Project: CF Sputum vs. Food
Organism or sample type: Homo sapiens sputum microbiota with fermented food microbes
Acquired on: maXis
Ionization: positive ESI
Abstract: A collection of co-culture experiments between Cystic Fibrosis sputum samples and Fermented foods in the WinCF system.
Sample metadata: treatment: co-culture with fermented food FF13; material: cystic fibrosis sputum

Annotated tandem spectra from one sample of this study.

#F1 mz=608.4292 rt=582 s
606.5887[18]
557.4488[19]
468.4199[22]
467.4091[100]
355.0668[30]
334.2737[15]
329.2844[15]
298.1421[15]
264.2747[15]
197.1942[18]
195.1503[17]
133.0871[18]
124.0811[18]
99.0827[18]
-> [M+H]+ of PE 26:0, C31H62NO8P (rule-based lipid annotation). Sum composition; the individual chains are not resolved.
Peaks:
- m/z 298.1421 C11H25NO6P+
- m/z 329.2844 C23H37O+
- m/z 334.2737 C21H36NO2+
- m/z 467.4091 C29H55O4+

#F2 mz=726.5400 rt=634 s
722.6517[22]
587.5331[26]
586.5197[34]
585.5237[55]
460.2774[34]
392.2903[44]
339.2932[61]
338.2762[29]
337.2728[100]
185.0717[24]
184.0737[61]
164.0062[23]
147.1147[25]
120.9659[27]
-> The ion is best explained as C41H77NO7P+.
Peaks:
- m/z 337.2728 C21H37O3+
- m/z 339.2932 C24H37N+•
- m/z 585.5237 C39H69O3+
- m/z 586.5197 C38H68NO3+

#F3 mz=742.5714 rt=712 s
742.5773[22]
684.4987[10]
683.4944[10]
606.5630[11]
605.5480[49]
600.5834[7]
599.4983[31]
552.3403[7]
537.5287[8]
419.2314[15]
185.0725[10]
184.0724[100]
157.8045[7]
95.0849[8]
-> [M+H]+ of PC O-34:3, C42H80NO7P (rule-based lipid annotation).
Peaks:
- m/z 95.0849 C7H11+
- m/z 684.4987 C38H71NO7P+ loss of C4H10
- m/z 742.5773 C42H81NO7P+ (precursor)

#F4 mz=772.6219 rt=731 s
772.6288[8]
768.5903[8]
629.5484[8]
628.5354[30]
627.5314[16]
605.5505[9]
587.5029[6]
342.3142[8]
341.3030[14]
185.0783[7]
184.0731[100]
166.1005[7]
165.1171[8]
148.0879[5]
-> ether phosphatidylcholine; PC O-36:2; C44H86NO7P; [M+H]+.
Peaks:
- m/z 605.5505 C39H73O4+
- m/z 629.5484 C41H73O4+
- m/z 772.6288 C44H87NO7P+ (precursor)

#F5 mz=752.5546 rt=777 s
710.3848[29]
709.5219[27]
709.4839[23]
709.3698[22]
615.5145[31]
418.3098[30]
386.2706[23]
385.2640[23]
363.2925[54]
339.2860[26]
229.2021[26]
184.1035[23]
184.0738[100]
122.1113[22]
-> Level 4: C43H79NO7P+.
Peaks:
- m/z 363.2925 C26H37N+•
- m/z 386.2706 C24H36NO3+
- m/z 418.3098 C22H45NO4P+

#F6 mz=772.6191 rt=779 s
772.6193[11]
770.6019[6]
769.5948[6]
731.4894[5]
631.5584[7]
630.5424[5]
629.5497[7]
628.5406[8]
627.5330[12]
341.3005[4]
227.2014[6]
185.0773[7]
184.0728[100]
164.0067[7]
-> [M+H]+ of PC O-36:2, C44H86NO7P (rule-based lipid annotation).
Peaks:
- m/z 227.2014 C14H27O2+
- m/z 627.5330 C41H71O4+
- m/z 628.5406 C37H75NO4P+
- m/z 629.5497 C41H73O4+
- m/z 772.6193 C44H87NO7P+ (precursor)
